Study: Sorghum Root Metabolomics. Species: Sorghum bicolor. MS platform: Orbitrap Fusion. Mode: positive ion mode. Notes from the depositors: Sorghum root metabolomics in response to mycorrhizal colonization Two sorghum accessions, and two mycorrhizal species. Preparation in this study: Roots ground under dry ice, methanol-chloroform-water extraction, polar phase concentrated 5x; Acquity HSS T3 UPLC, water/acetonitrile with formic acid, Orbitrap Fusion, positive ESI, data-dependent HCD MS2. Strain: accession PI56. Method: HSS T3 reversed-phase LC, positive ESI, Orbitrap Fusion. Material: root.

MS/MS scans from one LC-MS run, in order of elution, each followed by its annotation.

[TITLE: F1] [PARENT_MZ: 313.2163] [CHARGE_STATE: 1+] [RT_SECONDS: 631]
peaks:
81.070=8.7[C6H9+] 91.054=16.1[C7H7+]
93.069=23.5[C7H9+] 95.085=20.9[C7H11+]
105.070=15.1[C8H9+] 107.085=16.9[C8H11+]
117.069=22.4[C9H9+] 119.085=15.5[C9H11+]
121.101=9.6[C9H13+] 131.085=59.2[C10H11+]
133.101=9.9[C10H13+] 143.085=20.1[C11H11+]
145.101=55.5[C11H13+] 151.039=18.3
157.101=26.9[C12H13+] 159.116=100.0[C12H15+]
169.101=13.9[C13H13+] 171.116=35.2[C13H15+]
173.132=9.4[C13H17+] 183.117=26.7[C14H15+]
185.133=18.8 187.148=39.0[C14H19+]
197.132=37.8[C15H17+] 199.148=33.0[C15H19+]
207.081=8.3 211.148=15.1[C16H19+]
225.164=40.6[C17H21+ loss of C4H8O2] 253.195=68.7[C19H25+ loss of C2H4O2]
Assignment: The ion is C21H29O2+. Estimated probability 1.00.

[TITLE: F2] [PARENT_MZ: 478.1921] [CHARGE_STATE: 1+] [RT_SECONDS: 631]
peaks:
81.070=3.8 93.069=11.9[C7H9+]
99.044=4.9[C5H7O2+] 107.085=8.4[C8H11+]
109.064=9.4[C7H9O+] 119.085=4.7[C9H11+]
121.064=15.0[C8H9O+] 127.075=6.0[C7H11O2+]
133.101=4.6[C10H13+] 135.044=4.4[C8H7O2+]
135.080=9.8[C9H11O+] 137.060=3.5
137.096=5.6[C9H13O+] 145.101=4.8[C11H13+]
147.117=16.9[C11H15+] 157.101=12.1[C12H13+]
161.132=4.4[C12H17+] 171.117=17.5[C13H15+]
173.096=6.8[C12H13O+] 173.132=3.8
175.111=17.1[C12H15O+] 189.127=33.8[C13H17O+]
193.122=5.4[C12H17O2+] 199.111=28.7[C14H15O+]
207.138=26.5[C13H19O2+] 217.122=100.0[C14H17O2+]
235.133=86.2[C14H19O3+] 253.143=6.5[C14H21O4+]
Assignment: Ion formula probably C20H32NO12+. Estimated probability 0.73.

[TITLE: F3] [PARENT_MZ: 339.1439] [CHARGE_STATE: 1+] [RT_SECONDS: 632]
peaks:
81.069=50.0[C6H9+] 93.069=20.2[C7H9+]
104.052=15.6 105.069=20.8[C8H9+]
107.049=35.1[C7H7O+] 107.085=24.8[C8H11+]
109.064=82.2[C7H9O+] 119.085=13.8[C9H11+]
120.080=45.5 121.064=98.4[C8H9O+]
131.085=16.1[C10H11+] 133.064=16.7[C9H9O+]
135.044=49.0[C8H7O2+] 135.080=39.4[C9H11O+]
137.059=24.6[C8H9O2+] 143.085=45.9[C11H11+]
145.101=23.4[C11H13+] 147.080=24.2[C10H11O+]
147.117=32.9[C11H15+] 156.093=13.9[C12H12+•]
157.101=57.5[C12H13+] 171.117=95.4[C13H15+]
173.096=14.3[C12H13O+] 175.111=63.3[C12H15O+]
181.101=14.2[C14H13+] 189.127=55.3[C13H17O+]
199.112=100.0[C14H15O+] 217.122=43.7[C14H17O2+]
Assignment: Formula only (level 4): ion C17H23O7+; adduct uncertain.

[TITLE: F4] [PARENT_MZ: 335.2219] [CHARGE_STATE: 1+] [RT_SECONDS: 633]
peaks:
93.069=8.8[C7H9+] 95.085=5.4[C7H11+]
97.101=9.2[C7H13+] 107.085=7.4[C8H11+]
109.101=12.1[C8H13+] 119.085=5.2[C9H11+]
121.101=26.0[C9H13+] 135.116=14.0[C10H15+]
145.101=6.4[C11H13+] 147.116=20.2[C11H15+]
149.096=7.2[C10H13O+] 161.132=9.1[C12H17+]
165.090=6.5[C10H13O2+] 165.127=5.5[C11H17O+]
175.111=15.5[C12H15O+] 179.106=9.5[C11H15O2+]
189.127=17.1[C13H17O+] 193.123=5.9[C12H17O2+]
197.132=7.1 201.128=6.4[C14H17O+]
213.163=6.9[C16H21+] 229.195=5.5[C17H25+]
243.174=10.3[C17H23O+ loss of C3H8O3] 243.210=11.0[C18H27+ loss of C2H4O4]
253.195=55.7[C19H25+ loss of CH6O4] 271.206=100.0[C19H27O+ loss of CH2O2 + H2O]
289.216=69.5[C19H29O2+ loss of CH2O2] 299.200=7.0[C20H27O2+ loss of 2 H2O]
Assignment: Likely formula C20H30O4 ([M+H]+, ion C20H31O4+). Estimated probability 0.91.
Structure candidates for C20H30O4 [M+H]+, most likely first: 0.11 C=CC1(C)CC(O)C2(CCC3C(C)(C(=O)O)CCCC3(C)C2=O)C1 | 0.05 8alpha-8-Hydroxy-12-oxo-13-abieten-18-oic acid, CC(C)C1=CC2(O)CCC3C(C)(C(=O)O)CCCC3(C)C2CC1=O | 0.04 CC1C(=O)C23CCC4C(C)(C(=O)O)CCCC4(C)C2(O)CCC1C3 | 0.80 not listed

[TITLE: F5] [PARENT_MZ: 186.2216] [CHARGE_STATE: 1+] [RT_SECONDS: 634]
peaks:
115.058=5.9 128.143=10.2[C8H18N+ loss of C4H10]
130.159=70.1[C8H20N+ loss of C4H8] 186.221=100.0[precursor]
Assignment: The ion is C12H28N+. Likely class: Organonitrogen compounds. Estimated probability 1.00.

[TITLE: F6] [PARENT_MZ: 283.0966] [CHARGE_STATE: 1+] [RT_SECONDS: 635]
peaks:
121.028=1.8[C7H5O2+] 240.078=29.3[C15H12O3+•]
268.073=42.1[C16H12O4+•] 283.096=100.0[precursor]
Assignment: Likely formula C17H14O4 ([M+H]+, ion C17H15O4+). Likely class: Flavonoids. Estimated probability 0.98.

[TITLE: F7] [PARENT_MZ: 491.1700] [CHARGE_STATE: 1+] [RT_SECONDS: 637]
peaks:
90.977=1.8 165.091=1.8[C10H13O2+]
207.175=2.0 225.184=2.2
307.059=5.5[C18H11O5+] 411.441=1.9
444.241=2.1 455.147=2.6[C28H23O6+ loss of 2 H2O]
473.159=11.1[C28H25O7+ loss of H2O] 491.169=100.0[precursor]
Assignment: Formula only (level 4): ion C28H27O8+; adduct uncertain.

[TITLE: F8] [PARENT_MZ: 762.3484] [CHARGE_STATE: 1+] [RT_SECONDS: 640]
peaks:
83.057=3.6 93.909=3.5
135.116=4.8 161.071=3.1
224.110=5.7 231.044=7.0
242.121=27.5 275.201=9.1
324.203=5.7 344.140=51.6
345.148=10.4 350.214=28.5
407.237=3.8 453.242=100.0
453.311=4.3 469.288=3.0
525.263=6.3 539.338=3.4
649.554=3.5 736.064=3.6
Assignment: Unknown.

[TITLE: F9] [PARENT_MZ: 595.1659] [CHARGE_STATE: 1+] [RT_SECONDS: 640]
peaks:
207.065=8.2[C11H11O4+] 287.091=3.5
301.031=3.5 301.070=100.0[C16H13O6+]
301.110=3.1 306.089=7.2
415.191=3.9
Assignment: The ion is C27H31O15+. Estimated probability 0.99.

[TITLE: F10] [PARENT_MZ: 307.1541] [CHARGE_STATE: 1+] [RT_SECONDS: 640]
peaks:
142.871=3.4 161.095=6.7[C11H13O+]
163.075=6.3[C10H11O2+] 181.853=3.8
191.143=9.2[C13H19O+] 201.127=10.0[C14H17O+]
205.085=10.8[C12H13O3+] 219.138=100.0[C14H19O2+ loss of C3H4O3]
243.137=5.6[C16H19O2+ loss of CH2O2 + H2O] 247.133=60.5[C15H19O3+ loss of C2H4O2]
261.148=44.0[C16H21O3+ loss of CH2O2]
Assignment: Likely formula C17H22O5 ([M+H]+, ion C17H23O5+). Estimated probability 0.85.

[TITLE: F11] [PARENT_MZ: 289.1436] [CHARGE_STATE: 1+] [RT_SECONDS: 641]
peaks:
135.080=4.3[C9H11O+] 143.085=7.9[C11H11+]
145.101=4.7[C11H13+] 153.018=4.3[C7H5O4+]
157.101=4.3[C12H13+] 159.081=8.2[C11H11O+]
159.117=3.5 172.088=5.8
173.096=22.2[C12H13O+] 173.132=5.7[C13H17+]
183.117=7.5[C14H15+] 186.103=6.6
187.111=7.6[C13H15O+] 189.090=5.5[C12H13O2+]
201.127=83.3[C14H17O+ loss of C3H4O3] 211.112=15.3[C15H15O+ loss of C2H6O3]
214.099=14.8[C14H14O2+•] 215.106=4.0[C14H15O2+ loss of C3H6O2]
215.143=4.7[C15H19O+ loss of C2H2O3] 216.114=7.5
219.137=16.2[C14H19O2+ loss of C3H2O2] 225.126=3.7
229.122=100.0[C15H17O2+ loss of C2H4O2] 243.138=6.8[C16H19O2+ loss of CH2O2]
247.133=6.8[C15H19O3+ loss of C2H2O] 261.148=6.9[C16H21O3+ loss of CO]
271.133=6.1 289.144=13.9[precursor]
Assignment: The ion is C17H21O4+. Estimated probability 1.00.

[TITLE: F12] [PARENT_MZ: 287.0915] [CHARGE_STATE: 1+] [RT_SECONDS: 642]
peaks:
121.028=8.7 121.065=3.1[C8H9O+]
133.064=9.5[C9H9O+] 153.018=100.0[C7H5O4+]
161.060=39.8[C10H9O2+] 171.029=24.4[C7H7O5+]
287.092=4.2[precursor]
Assignment: [M+H]+, C16H14O5, COc1ccc(C2CC(=O)c3c(O)cc(O)cc3O2)cc1, isosakuranetin [level 2]. Compound class: Flavonoids.

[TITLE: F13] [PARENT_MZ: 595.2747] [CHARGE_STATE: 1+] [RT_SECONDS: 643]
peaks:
147.044=6.4[C9H7O2+] 175.039=29.6[C10H7O3+]
195.029=5.9[C9H7O5+] 207.065=100.0[C11H11O4+]
287.092=14.1 351.107=4.0[C17H19O8+]
Assignment: The ion is C30H43O12+. Estimated probability 0.99.

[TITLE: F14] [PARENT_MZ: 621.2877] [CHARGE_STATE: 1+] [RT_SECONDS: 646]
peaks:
201.963=2.6 329.085=6.2[C14H17O9+]
459.228=6.3 477.245=11.2[C24H38NaO8+]
519.260=2.7 559.287=77.5[C29H44NaO9+ loss of CH2O3]
561.266=7.0[C28H42NaO10+ loss of C2H4O2] 603.280=4.6
621.286=100.0[precursor]
Assignment: Likely formula C30H46O12 ([M+Na]+, ion C30H46NaO12+). Estimated probability 0.96.

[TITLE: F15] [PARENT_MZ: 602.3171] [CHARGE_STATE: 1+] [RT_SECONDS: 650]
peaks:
81.033=7.6[C5H5O+] 85.028=43.1[C4H5O2+]
87.007=12.5[C3H3O3+] 88.873=4.4
97.028=24.7[C5H5O2+] 99.044=10.6[C5H7O2+]
105.018=38.9[C3H5O4+] 109.028=32.1[C6H5O2+]
109.101=5.2[C8H13+] 121.028=4.4[C7H5O2+]
126.055=5.0 127.039=70.6[C6H7O3+]
145.049=26.3[C6H9O4+] 147.029=5.0
159.029=34.8[C6H7O5+] 173.133=10.5[C13H17+]
191.143=9.7[C13H19O+] 199.147=5.1[C15H19+]
213.040=7.6 231.049=17.0[C9H11O7+]
255.211=100.0[C19H27+] 273.221=95.9[C19H29O+]
283.206=12.0[C20H27O+] 301.216=42.3
304.285=4.5 319.226=14.2[C20H31O3+]
Assignment: Likely formula C29H44O12 ([M+NH4]+, ion C29H48NO12+). Estimated probability 0.99.

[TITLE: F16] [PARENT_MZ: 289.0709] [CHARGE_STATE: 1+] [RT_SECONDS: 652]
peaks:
109.101=3.5 119.085=4.8
121.028=100.0[C7H5O2+] 127.039=5.4[C6H7O3+]
130.086=6.3 147.116=4.2
153.018=64.0[C7H5O4+] 153.055=3.3
163.039=9.2[C9H7O3+] 201.127=4.6
271.206=4.2
Assignment: Likely formula C15H12O6 ([M+H]+, ion C15H13O6+). Estimated probability 0.98.
Structure candidates for C15H12O6 [M+H]+, most likely first: 0.14 2,4,4',6-tetrahydroxydibenzoylmethane, O=C(CC(=O)c1c(O)cc(O)cc1O)c1ccc(O)cc1 | 0.14 O=C1C=C(O)C2=C(O)CC(O)(c3ccc(O)cc3)OC2=C1 | 0.72 not listed

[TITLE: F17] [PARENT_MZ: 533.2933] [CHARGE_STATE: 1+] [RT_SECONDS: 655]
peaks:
81.069=24.9[C6H9+] 95.085=42.3[C7H11+]
105.070=22.2[C8H9+] 107.085=33.0[C8H11+]
109.101=49.8[C8H13+] 119.085=31.1[C9H11+]
121.101=28.2[C9H13+] 133.101=30.1[C10H13+]
135.116=28.5[C10H15+] 145.101=53.6[C11H13+]
147.116=29.7[C11H15+] 149.132=25.2[C11H17+]
159.116=57.2[C12H15+] 161.132=33.8[C12H17+]
173.132=69.1[C13H17+] 175.148=33.6[C13H19+]
187.148=67.0[C14H19+] 189.164=56.8[C14H21+]
199.148=47.4[C15H19+] 201.163=100.0[C15H21+]
203.179=48.2[C15H23+] 213.164=23.4[C16H21+]
215.179=86.2[C16H23+] 311.132=25.4
407.331=34.5 453.337=36.5
487.288=49.5 533.294=47.1[precursor]
Assignment: The ion is best explained as C30H45O6S+.

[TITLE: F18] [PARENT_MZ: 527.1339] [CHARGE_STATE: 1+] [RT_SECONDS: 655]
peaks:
121.028=5.2[C7H5O2+] 255.065=100.0[C15H11O4+]
281.081=81.7[C17H13O4+] 383.091=45.5[C24H15O5+]
384.099=45.1[C24H16O5+•] 391.081=4.3
401.101=8.6[C24H17O6+] 509.122=23.9[C30H21O8+ loss of H2O]
Assignment: Ion formula probably C30H23O9+. Estimated probability 0.80.

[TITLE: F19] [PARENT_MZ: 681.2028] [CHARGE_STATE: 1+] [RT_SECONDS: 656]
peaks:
85.028=7.8[C4H5O2+] 109.028=4.3[C6H5O2+]
127.039=10.0[C6H7O3+] 135.080=6.1[C9H11O+]
153.018=51.3[C7H5O4+] 161.060=8.4[C10H9O2+]
171.028=38.5[C7H7O5+] 179.035=6.6
195.029=5.6[C9H7O5+] 219.030=5.7
250.998=4.1 261.041=4.8
261.995=4.5 263.055=7.4[C13H11O6+]
287.061=3.5 287.091=100.0[C16H15O5+]
Assignment: The ion is C31H37O17+. Likely class: Flavonoids. Estimated probability 0.99.

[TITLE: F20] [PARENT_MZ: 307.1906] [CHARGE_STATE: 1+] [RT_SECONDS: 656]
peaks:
81.069=20.0[C6H9+] 93.069=43.8[C7H9+]
95.085=25.1[C7H11+] 105.070=15.4[C8H9+]
119.085=22.9[C9H11+] 121.101=84.2[C9H13+]
135.080=31.4[C9H11O+] 145.101=41.9[C11H13+]
147.080=23.1[C10H11O+] 159.116=72.5[C12H15+]
161.095=16.2[C11H13O+] 169.101=21.2
171.116=31.8[C13H15+] 177.091=17.4[C11H13O2+]
177.127=17.9[C12H17O+] 183.117=16.7
185.132=28.1[C14H17+] 187.111=45.2[C13H15O+]
203.143=56.8[C14H19O+] 205.123=18.4
211.148=15.6 213.127=38.3[C15H17O+ loss of C3H10O3]
229.159=100.0[C16H21O+ loss of C2H6O3] 231.137=18.5[C15H19O2+ loss of C3H8O2]
233.117=21.4[C14H17O3+ loss of C4H10O] 243.174=22.3[C17H23O+ loss of CH2O2 + H2O]
261.185=22.5 271.169=15.7[C18H23O2+ loss of 2 H2O]
Assignment: The ion is C18H27O4+. Estimated probability 1.00.

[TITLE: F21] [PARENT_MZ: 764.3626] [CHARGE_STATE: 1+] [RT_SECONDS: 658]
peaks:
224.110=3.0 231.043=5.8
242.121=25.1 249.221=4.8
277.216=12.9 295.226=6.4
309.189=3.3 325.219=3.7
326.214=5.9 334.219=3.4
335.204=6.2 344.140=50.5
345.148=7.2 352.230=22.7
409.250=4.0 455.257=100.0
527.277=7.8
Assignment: Not annotated.

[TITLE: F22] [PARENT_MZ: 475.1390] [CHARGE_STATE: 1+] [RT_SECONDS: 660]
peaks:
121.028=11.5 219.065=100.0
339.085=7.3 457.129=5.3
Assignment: No annotation.
